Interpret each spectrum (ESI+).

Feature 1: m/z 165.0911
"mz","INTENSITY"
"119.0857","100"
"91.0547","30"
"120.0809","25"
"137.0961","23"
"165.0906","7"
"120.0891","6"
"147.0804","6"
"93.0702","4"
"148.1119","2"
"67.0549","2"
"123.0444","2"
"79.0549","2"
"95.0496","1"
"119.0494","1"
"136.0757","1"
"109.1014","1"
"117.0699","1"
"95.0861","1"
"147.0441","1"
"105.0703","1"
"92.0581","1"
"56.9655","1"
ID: Precursor ion composition C10H13O2+; no structure assigned. RT 2.7 min.
Assigned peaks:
  m/z 91.0547 C7H7+ (C3H6O2 lost)
  m/z 119.0857 C9H11+ (CH2O2 lost)
  m/z 137.0961 C9H13O+ (CO lost)
  m/z 147.0804 C10H11O+ (H2O lost)
  m/z 165.0906 precursor

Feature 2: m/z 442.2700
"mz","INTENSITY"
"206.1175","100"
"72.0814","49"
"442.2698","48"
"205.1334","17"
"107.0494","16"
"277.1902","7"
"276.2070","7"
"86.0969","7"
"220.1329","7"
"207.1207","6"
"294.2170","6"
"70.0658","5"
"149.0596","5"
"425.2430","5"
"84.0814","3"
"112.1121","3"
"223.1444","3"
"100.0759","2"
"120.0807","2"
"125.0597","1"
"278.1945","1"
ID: Likely formula C25H35N3O4 ([M+H]+, ion C25H36N3O4+). Class: Phenols. RT 2.8 min.
Assigned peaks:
  m/z 70.0658 C4H8N+
  m/z 72.0814 C4H10N+
  m/z 86.0969 C5H12N+
  m/z 107.0494 C7H7O+
  m/z 149.0596 C9H9O2+
  m/z 205.1334 C12H17N2O+
  m/z 206.1175 C12H16NO2+
  m/z 220.1329 C13H18NO2+
  m/z 276.2070 C16H26N3O+
  m/z 277.1902 C16H25N2O2+
  m/z 294.2170 C16H28N3O2+
  m/z 425.2430 C25H33N2O4+ (NH3 lost)
  m/z 442.2698 precursor
Structure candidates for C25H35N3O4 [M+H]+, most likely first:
  NCCCCN(CCCNC(=O)CCc1ccc(O)cc1)C(=O)CCc1ccc(O)cc1 (in silico): 0.17
  O=C(CCc1ccc(O)cc1)NCCCCNCCCNC(=O)CCc1ccc(O)cc1 (in silico): 0.03
  other: 0.80

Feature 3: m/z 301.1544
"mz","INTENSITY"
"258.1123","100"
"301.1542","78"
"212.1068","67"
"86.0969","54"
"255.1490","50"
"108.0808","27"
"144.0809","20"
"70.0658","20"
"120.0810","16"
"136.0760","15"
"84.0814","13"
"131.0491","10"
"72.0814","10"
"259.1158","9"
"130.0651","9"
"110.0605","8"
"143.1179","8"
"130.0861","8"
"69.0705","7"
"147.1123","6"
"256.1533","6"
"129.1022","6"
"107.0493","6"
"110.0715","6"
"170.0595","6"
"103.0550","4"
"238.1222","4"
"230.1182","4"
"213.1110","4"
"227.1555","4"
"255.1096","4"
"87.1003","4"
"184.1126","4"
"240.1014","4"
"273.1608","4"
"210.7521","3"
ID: Likely formula C17H20N2O3 ([M+H]+, ion C17H21N2O3+). RT 2.8 min.
Assigned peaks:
  m/z 69.0705 C5H9+
  m/z 70.0658 C4H8N+
  m/z 72.0814 C4H10N+
  m/z 84.0814 C5H10N+
  m/z 86.0969 C5H12N+
  m/z 103.0550 C8H7+
  m/z 107.0493 C7H7O+
  m/z 108.0808 C7H10N+
  m/z 110.0605 C6H8NO+
  m/z 120.0810 C8H10N+
  m/z 129.1022 C6H13N2O+
  m/z 130.0651 C9H8N+
  m/z 130.0861 C6H12NO2+
  m/z 131.0491 C9H7O+
  m/z 136.0760 C8H10NO+
  m/z 143.1179 C7H15N2O+
  m/z 144.0809 C10H10N+
  m/z 147.1123 C6H15N2O2+
  m/z 170.0595 C11H8NO+
  m/z 212.1068 C14H14NO+ (C3H7NO2 lost)
  m/z 227.1555 C15H19N2+ (C2H2O3 lost)
  m/z 230.1182 C14H16NO2+ (C3H5NO lost)
  m/z 238.1222 C16H16NO+ (CH5NO2 lost)
  m/z 255.1490 C16H19N2O+ (CH2O2 lost)
  m/z 258.1123 C15H16NO3+ (C2H5N lost)
  m/z 301.1542 precursor

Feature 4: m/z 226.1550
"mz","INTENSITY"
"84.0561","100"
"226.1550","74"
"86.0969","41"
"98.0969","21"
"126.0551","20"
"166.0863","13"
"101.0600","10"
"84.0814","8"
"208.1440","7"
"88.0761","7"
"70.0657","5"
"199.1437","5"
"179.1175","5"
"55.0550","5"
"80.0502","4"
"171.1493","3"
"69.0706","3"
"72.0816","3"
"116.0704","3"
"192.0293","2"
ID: Tentative composition C11H20N3O2+. RT 2.8 min.
Assigned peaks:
  m/z 55.0550 C4H7+
  m/z 70.0657 C4H8N+
  m/z 84.0561 C3H6N3+
  m/z 84.0814 C5H10N+
  m/z 86.0969 C5H12N+
  m/z 88.0761 C4H10NO+
  m/z 98.0969 C6H12N+
  m/z 101.0600 C5H9O2+
  m/z 126.0551 C6H8NO2+
  m/z 166.0863 C9H12NO2+ (C2H8N2 lost)
  m/z 179.1175 C10H15N2O+ (CH5NO lost)
  m/z 199.1437 C10H19N2O2+ (HCN lost)
  m/z 208.1440 C11H18N3O+ (H2O lost)
  m/z 226.1550 precursor
Structure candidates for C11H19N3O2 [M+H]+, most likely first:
  CC(C)=CCCC(C(=O)O)C1CNC(N)=N1: 0.12
  CC1CCCC(C2CNC(N)=N2)C(=O)OC1: 0.03
  other: 0.85

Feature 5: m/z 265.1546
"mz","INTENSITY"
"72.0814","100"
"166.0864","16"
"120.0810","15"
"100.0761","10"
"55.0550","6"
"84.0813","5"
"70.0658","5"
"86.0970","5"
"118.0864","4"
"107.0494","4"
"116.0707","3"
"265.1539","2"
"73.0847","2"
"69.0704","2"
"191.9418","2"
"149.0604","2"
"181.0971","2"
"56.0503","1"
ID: Neutral formula C14H20N2O3 ([M+H]+); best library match Valylphenylalanine, SMILES CC(C)C(N)C(=O)NC(Cc1ccccc1)C(=O)O. Class: Organic acids and derivatives > Carboxylic acids and derivatives. RT 2.8 min.
Assigned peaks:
  m/z 55.0550 C4H7+
  m/z 56.0503 C3H6N+
  m/z 70.0658 C4H8N+
  m/z 72.0814 C4H10N+ valine immonium
  m/z 84.0813 C5H10N+
  m/z 86.0970 C5H12N+
  m/z 100.0761 C5H10NO+ from *C(=O)C(N)C(C)C
  m/z 107.0494 C7H7O+
  m/z 116.0707 C5H10NO2+
  m/z 120.0810 C8H10N+ phenylalanine immonium
  m/z 166.0864 C9H12NO2+ from *NC(Cc1ccccc1)C(=O)O
  m/z 265.1539 precursor

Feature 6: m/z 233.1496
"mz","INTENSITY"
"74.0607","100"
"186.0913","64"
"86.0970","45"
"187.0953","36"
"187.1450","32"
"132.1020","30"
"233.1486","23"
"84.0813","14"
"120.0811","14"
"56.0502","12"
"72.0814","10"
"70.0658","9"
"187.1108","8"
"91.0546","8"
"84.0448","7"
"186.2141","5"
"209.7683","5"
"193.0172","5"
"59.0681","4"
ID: Likely formula C10H20N2O4 ([M+H]+, ion C10H21N2O4+). Class: Carboxylic acids and derivatives. RT 2.8 min.
Assigned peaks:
  m/z 56.0502 C3H6N+
  m/z 70.0658 C4H8N+
  m/z 72.0814 C4H10N+
  m/z 74.0607 C3H8NO+
  m/z 84.0448 C4H6NO+
  m/z 84.0813 C5H10N+
  m/z 86.0970 C5H12N+
  m/z 91.0546 C7H7+
  m/z 120.0811 C8H10N+
  m/z 132.1020 C6H14NO2+
  m/z 187.1450 C9H19N2O2+ (CH2O2 lost)
  m/z 233.1486 precursor
Structure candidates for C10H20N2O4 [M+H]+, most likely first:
  Threonylleucine, CC(C)CC(NC(=O)C(N)C(C)O)C(=O)O: 0.07
  Thr-Ile, CCC(C)C(NC(=O)C(N)C(C)O)C(=O)O: 0.06
  other: 0.87

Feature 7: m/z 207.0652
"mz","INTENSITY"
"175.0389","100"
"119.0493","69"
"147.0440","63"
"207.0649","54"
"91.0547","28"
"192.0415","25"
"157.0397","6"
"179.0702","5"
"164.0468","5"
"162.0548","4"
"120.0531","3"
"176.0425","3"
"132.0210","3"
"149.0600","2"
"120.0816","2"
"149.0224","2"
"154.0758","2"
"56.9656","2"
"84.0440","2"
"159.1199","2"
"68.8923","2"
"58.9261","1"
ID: Neutral formula C11H12O5 ([M+H-H2O]+); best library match Sinapic acid, SMILES COc1cc(C=CC(=O)O)cc(OC)c1O. Stereochemistry is not determined. Belongs to Cinnamic acids and derivatives. RT 2.9 min.
Assigned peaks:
  m/z 91.0547 C7H7+ benzyl/tropylium
  m/z 119.0493 C8H7O+ (C3H4O3 lost)
  m/z 147.0440 C9H7O2+ coumaroyl acylium
  m/z 175.0389 C10H7O3+ (CH4O lost)
  m/z 179.0702 C10H11O3+ (CO lost)
  m/z 192.0415 C10H8O4+•
  m/z 207.0649 precursor

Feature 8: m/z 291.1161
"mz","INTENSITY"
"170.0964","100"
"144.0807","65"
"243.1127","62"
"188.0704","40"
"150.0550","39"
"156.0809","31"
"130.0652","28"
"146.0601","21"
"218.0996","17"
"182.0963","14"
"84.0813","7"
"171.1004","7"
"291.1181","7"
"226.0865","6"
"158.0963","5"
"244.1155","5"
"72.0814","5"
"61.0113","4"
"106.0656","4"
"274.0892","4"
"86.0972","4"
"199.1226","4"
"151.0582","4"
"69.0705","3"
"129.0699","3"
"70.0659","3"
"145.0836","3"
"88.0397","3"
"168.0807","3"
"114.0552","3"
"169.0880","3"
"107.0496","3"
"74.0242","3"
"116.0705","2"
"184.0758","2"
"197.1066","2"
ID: Likely formula C15H18N2O2S ([M+H]+, ion C15H19N2O2S+). RT 2.9 min.
Assigned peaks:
  m/z 61.0113 C2H5S+
  m/z 72.0814 C4H10N+
  m/z 84.0813 C5H10N+
  m/z 106.0656 C7H8N+
  m/z 130.0652 C9H8N+
  m/z 144.0807 C10H10N+
  m/z 146.0601 C9H8NO+
  m/z 150.0550 C8H8NO2+
  m/z 156.0809 C11H10N+
  m/z 158.0963 C11H12N+
  m/z 170.0964 C12H12N+
  m/z 182.0963 C13H12N+
  m/z 188.0704 C11H10NO2+
  m/z 218.0996 C13H16NS+ (C2H3NO2 lost)
  m/z 226.0865 C14H12NO2+ (CH7NS lost)
  m/z 243.1127 C14H15N2O2+ (CH4S lost)
  m/z 291.1181 precursor
Structure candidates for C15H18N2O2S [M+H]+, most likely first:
  CSCCC1NC(C(=O)O)Cc2c1[nH]c1ccccc21 (in silico): 0.19
  other: 0.81

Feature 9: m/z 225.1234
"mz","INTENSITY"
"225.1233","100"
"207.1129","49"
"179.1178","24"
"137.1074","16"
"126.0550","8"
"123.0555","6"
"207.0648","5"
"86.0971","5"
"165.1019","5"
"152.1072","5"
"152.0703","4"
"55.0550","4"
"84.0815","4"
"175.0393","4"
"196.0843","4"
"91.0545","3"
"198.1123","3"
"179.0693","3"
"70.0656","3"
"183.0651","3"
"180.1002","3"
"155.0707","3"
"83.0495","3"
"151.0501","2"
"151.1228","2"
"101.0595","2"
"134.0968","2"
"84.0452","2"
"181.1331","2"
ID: The ion is C11H17N2O3+. RT 2.9 min.
Assigned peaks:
  m/z 55.0550 C4H7+
  m/z 70.0656 C4H8N+
  m/z 83.0495 C5H7O+
  m/z 84.0452 C4H6NO+
  m/z 84.0815 C5H10N+
  m/z 86.0971 C5H12N+
  m/z 91.0545 C7H7+
  m/z 101.0595 C5H9O2+
  m/z 123.0555 C6H7N2O+
  m/z 126.0550 C6H8NO2+ (C5H9NO lost)
  m/z 134.0968 C9H12N+ (C2H5NO3 lost)
  m/z 137.1074 C8H13N2+ (C3H4O3 lost)
  m/z 151.0501 C7H7N2O2+ (C4H10O lost)
  m/z 151.1228 C9H15N2+ (C2H2O3 lost)
  m/z 152.0703 C8H10NO2+ (C3H7NO lost)
  m/z 152.1072 C9H14NO+ (C2H3NO2 lost)
  m/z 155.0707 C8H11O3+ (C3H6N2 lost)
  m/z 165.1019 C9H13N2O+ (C2H4O2 lost)
  m/z 179.1178 C10H15N2O+ (CH2O2 lost)
  m/z 181.1331 C10H17N2O+ (CO2 lost)
  m/z 198.1123 C10H16NO3+ (HCN lost)
  m/z 207.1129 C11H15N2O2+ (H2O lost)
  m/z 225.1233 precursor

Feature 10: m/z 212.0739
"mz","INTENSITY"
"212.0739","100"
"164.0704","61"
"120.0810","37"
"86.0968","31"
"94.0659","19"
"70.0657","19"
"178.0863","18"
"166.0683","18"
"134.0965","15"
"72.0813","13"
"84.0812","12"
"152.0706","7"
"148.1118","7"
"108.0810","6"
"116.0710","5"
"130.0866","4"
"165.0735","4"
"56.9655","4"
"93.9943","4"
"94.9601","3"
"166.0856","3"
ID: Tentative composition C10H14NO2S+. RT 2.9 min.
Assigned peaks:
  m/z 70.0657 C4H8N+
  m/z 72.0813 C4H10N+
  m/z 84.0812 C5H10N+
  m/z 94.0659 C6H8N+
  m/z 108.0810 C7H10N+
  m/z 116.0710 C5H10NO2+ (C5H4S lost)
  m/z 120.0810 C8H10N+ (C2H4O2S lost)
  m/z 130.0866 C6H12NO2+ (C4H2S lost)
  m/z 134.0965 C9H12N+ (CH2O2S lost)
  m/z 148.1118 C10H14N+ (O2S lost)
  m/z 152.0706 C8H10NO2+ (C2H4S lost)
  m/z 164.0704 C9H10NO2+ (CH4S lost)
  m/z 166.0683 C9H12NS+ (CH2O2 lost)
  m/z 166.0856 C9H12NO2+ (CH2S lost)
  m/z 178.0863 C10H12NO2+ (H2S lost)
  m/z 212.0739 precursor

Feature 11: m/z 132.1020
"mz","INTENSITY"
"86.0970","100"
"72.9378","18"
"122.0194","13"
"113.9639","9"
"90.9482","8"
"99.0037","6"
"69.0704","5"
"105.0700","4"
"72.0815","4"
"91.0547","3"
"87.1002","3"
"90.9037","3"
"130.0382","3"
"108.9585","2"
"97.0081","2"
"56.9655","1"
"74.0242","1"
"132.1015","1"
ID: Likely formula C6H13NO2 ([M+H]+, ion C6H14NO2+). Class: Carboxylic acids and derivatives. RT 3.0 min.
Assigned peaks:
  m/z 69.0704 C5H9+ (CH5NO2 lost)
  m/z 86.0970 C5H12N+ (CH2O2 lost)
  m/z 132.1015 precursor
Structure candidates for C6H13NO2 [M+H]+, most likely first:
  Leucine, CC(C)CC(N)C(=O)O: 0.29
  Isoleucine, CCC(C)C(N)C(=O)O: 0.12
  Norleucine, CCCCC(N)C(=O)O: 0.05
  other: 0.54

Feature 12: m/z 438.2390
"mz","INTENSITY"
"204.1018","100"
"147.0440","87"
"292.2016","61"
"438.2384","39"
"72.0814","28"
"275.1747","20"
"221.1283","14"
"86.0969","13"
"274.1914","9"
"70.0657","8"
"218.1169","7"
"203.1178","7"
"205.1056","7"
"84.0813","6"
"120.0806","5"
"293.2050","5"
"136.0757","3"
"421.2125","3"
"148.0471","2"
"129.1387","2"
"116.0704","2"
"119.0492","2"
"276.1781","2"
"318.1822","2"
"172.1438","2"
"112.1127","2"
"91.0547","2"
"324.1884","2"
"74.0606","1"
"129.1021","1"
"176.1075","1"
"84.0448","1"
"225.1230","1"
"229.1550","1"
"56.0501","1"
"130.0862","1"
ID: Level 3: C25H31N3O4 | [M+H]+ | Dicoumaroyl Spermidine or isomer | O=C(C=Cc1ccc(O)cc1)NCCCCNCCCNC(=O)C=Cc1ccc(O)cc1. RT 3.0 min.
Assigned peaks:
  m/z 72.0814 C4H10N+
  m/z 119.0492 C8H7O+
  m/z 129.1387 C7H17N2+
  m/z 147.0440 C9H7O2+
  m/z 172.1438 C8H18N3O+
  m/z 203.1178 C12H15N2O+
  m/z 204.1018 C12H14NO2+
  m/z 221.1283 C12H17N2O2+
  m/z 274.1914 C16H24N3O+
  m/z 275.1747 C16H23N2O2+
  m/z 292.2016 C16H26N3O2+
  m/z 318.1822 C17H24N3O3+
  m/z 421.2125 C25H29N2O4+ (NH3 lost)
  m/z 438.2384 precursor

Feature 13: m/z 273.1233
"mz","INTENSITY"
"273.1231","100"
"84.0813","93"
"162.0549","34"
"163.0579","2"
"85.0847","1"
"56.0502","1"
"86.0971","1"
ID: Likely formula C15H16N2O3 ([M+H]+, ion C15H17N2O3+). RT 3.0 min.
Assigned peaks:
  m/z 84.0813 C5H10N+
  m/z 162.0549 C9H8NO2+
  m/z 273.1231 precursor
Structure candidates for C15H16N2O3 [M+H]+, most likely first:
  N-(2-oxochromen-6-yl)piperidine-2-carboxamide, O=C(Nc1ccc2oc(=O)ccc2c1)C1CCCCN1: 0.26
  other: 0.74

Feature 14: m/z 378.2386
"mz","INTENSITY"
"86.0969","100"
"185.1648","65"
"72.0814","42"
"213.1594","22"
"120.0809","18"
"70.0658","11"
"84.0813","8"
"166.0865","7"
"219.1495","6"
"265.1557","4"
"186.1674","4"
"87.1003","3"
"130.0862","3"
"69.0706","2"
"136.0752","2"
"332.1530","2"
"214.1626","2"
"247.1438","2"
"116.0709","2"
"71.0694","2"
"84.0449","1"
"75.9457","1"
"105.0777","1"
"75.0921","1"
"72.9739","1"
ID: Likely formula C20H31N3O4 ([M+H]+, ion C20H32N3O4+). Class: Polypeptides. RT 3.1 min.
Assigned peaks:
  m/z 70.0658 C4H8N+
  m/z 72.0814 C4H10N+
  m/z 84.0813 C5H10N+
  m/z 86.0969 C5H12N+
  m/z 120.0809 C8H10N+
  m/z 166.0865 C9H12NO2+
  m/z 185.1648 C10H21N2O+
  m/z 213.1594 C11H21N2O2+
  m/z 219.1495 C13H19N2O+
  m/z 265.1557 C14H21N2O3+
Structure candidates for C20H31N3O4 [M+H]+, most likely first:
  Ile-Val-Phe, CCC(C)C(N)C(=O)NC(C(=O)NC(Cc1ccccc1)C(=O)O)C(C)C: 0.44
  Leu-Val-Phe, CC(C)CC(N)C(=O)NC(C(=O)NC(Cc1ccccc1)C(=O)O)C(C)C: 0.04
  Val-Ile-Phe, CCC(C)C(NC(=O)C(N)C(C)C)C(=O)NC(Cc1ccccc1)C(=O)O: 0.03
  other: 0.49

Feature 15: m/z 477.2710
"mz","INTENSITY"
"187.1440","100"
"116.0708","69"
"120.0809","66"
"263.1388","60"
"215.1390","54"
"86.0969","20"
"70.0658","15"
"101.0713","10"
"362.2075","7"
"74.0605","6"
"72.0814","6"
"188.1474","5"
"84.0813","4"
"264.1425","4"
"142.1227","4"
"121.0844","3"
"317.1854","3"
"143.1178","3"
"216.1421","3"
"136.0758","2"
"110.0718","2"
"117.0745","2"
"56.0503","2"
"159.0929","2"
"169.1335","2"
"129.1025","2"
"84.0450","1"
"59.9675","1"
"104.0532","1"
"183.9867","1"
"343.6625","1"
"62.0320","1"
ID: Likely formula C24H36N4O6 ([M+H]+, ion C24H37N4O6+). Class: Polypeptides. RT 3.1 min.
Assigned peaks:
  m/z 70.0658 C4H8N+
  m/z 72.0814 C4H10N+
  m/z 74.0605 C3H8NO+
  m/z 84.0813 C5H10N+
  m/z 86.0969 C5H12N+
  m/z 101.0713 C4H9N2O+
  m/z 116.0708 C5H10NO2+
  m/z 120.0809 C8H10N+
  m/z 187.1440 C9H19N2O2+
  m/z 215.1390 C10H19N2O3+
  m/z 263.1388 C14H19N2O3+
  m/z 362.2075 C19H28N3O4+
Structure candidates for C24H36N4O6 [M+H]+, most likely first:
  CCC(C)C(NC(=O)C(N)C(C)O)C(=O)NC(Cc1ccccc1)C(=O)N1CCCC1C(=O)O (in silico): 0.19
  CC(C)CC(NC(=O)C(N)C(C)O)C(=O)NC(Cc1ccccc1)C(=O)N1CCCC1C(=O)O (in silico): 0.03
  other: 0.78

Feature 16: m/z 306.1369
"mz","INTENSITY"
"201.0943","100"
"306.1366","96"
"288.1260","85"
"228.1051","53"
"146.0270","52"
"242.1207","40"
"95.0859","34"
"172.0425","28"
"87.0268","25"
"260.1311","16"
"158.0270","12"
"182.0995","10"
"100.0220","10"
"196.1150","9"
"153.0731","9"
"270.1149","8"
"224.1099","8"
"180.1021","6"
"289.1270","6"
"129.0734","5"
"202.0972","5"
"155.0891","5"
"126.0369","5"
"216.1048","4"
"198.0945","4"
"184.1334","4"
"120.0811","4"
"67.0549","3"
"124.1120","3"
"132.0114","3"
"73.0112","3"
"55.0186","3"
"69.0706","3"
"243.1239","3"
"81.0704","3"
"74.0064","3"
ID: Likely formula C13H23NO5S ([M+H]+, ion C13H24NO5S+). Class: Carboxylic acids and derivatives. RT 3.1 min.
Assigned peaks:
  m/z 87.0268 C4H7S+
  m/z 95.0859 C7H11+
  m/z 100.0220 C4H6NS+
  m/z 126.0369 C6H8NS+
  m/z 129.0734 C7H13S+
  m/z 146.0270 C5H8NO2S+
  m/z 153.0731 C9H13S+
  m/z 155.0891 C9H15S+
  m/z 158.0270 C6H8NO2S+
  m/z 172.0425 C7H10NO2S+
  m/z 180.1021 C10H14NO2+
  m/z 182.0995 C10H16NS+
  m/z 196.1150 C11H18NS+
  m/z 198.0945 C10H16NOS+
  m/z 201.0943 C10H17O2S+
  m/z 216.1048 C10H18NO2S+ (C3H6O3 lost)
  m/z 224.1099 C12H18NOS+ (CH6O4 lost)
  m/z 228.1051 C11H18NO2S+ (C2H6O3 lost)
  m/z 242.1207 C12H20NO2S+ (CH2O2 + H2O lost)
  m/z 260.1311 C12H22NO3S+ (CH2O2 lost)
  m/z 270.1149 C13H20NO3S+ (2 H2O lost)
  m/z 288.1260 C13H22NO4S+ (H2O lost)
  m/z 306.1366 precursor

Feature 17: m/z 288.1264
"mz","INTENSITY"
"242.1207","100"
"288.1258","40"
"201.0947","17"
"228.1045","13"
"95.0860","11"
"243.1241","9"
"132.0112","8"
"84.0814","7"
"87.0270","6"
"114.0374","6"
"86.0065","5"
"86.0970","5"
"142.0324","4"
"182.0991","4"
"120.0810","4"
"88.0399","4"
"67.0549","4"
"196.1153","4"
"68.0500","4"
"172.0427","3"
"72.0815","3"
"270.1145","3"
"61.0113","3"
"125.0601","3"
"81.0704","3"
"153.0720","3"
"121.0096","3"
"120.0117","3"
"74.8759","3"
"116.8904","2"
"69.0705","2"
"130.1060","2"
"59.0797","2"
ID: The ion is C13H22NO4S+. Class: Carboxylic acids and derivatives. RT 3.1 min.
Assigned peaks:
  m/z 84.0814 C5H10N+
  m/z 86.0065 C3H4NS+
  m/z 86.0970 C5H12N+
  m/z 87.0270 C4H7S+
  m/z 95.0860 C7H11+
  m/z 114.0374 C5H8NS+
  m/z 120.0810 C8H10N+
  m/z 132.0112 C4H6NO2S+
  m/z 142.0324 C6H8NOS+
  m/z 182.0991 C10H16NS+
  m/z 201.0947 C10H17O2S+ (C3H5NO2 lost)
  m/z 228.1045 C11H18NO2S+ (C2H4O2 lost)
  m/z 242.1207 C12H20NO2S+ (CH2O2 lost)
  m/z 288.1258 precursor

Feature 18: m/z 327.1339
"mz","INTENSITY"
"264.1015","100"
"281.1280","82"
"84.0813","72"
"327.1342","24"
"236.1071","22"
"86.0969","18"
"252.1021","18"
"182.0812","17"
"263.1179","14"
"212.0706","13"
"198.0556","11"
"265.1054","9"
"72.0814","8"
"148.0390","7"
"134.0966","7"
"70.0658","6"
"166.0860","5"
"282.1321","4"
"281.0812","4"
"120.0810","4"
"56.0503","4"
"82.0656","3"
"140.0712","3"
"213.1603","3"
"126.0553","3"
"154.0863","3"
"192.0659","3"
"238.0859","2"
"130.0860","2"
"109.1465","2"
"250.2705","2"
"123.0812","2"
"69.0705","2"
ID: Likely formula C18H18N2O4 ([M+H]+, ion C18H19N2O4+). RT 3.1 min.
Assigned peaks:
  m/z 70.0658 C4H8N+
  m/z 72.0814 C4H10N+
  m/z 84.0813 C5H10N+
  m/z 86.0969 C5H12N+
  m/z 134.0966 C9H12N+
  m/z 148.0390 C8H6NO2+
  m/z 166.0860 C9H12NO2+
  m/z 182.0812 C9H12NO3+
  m/z 198.0556 C12H8NO2+
  m/z 212.0706 C13H10NO2+
  m/z 236.1071 C16H14NO+ (C2H5NO3 lost)
  m/z 252.1021 C16H14NO2+ (C2H5NO2 lost)
  m/z 263.1179 C17H15N2O+ (CH2O2 + H2O lost)
  m/z 264.1015 C17H14NO2+ (CH5NO2 lost)
  m/z 281.0812 C17H13O4+ (CH6N2 lost)
  m/z 281.1280 C17H17N2O2+ (CH2O2 lost)
  m/z 327.1342 precursor
Structure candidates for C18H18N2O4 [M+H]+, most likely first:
  NC(CCCCN1C(=O)c2cccc3cccc(c23)C1=O)C(=O)O (in silico): 0.18
  other: 0.82

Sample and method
Source: Rattus norvegicus
Mass spectrometer: Q Exactive
Strain: Sprague Dawley
Material: feces
Latitude and longitude as deposited: 42.06 N, 87.67 W
Extract: methanol-water methanol-water (1:1)
Treatment: prebiotic diet (GOS and polydextrose)
Method: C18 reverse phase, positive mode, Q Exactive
Time: time point 1
Data set: ONR Primary - Stool and Plasma
MassIVE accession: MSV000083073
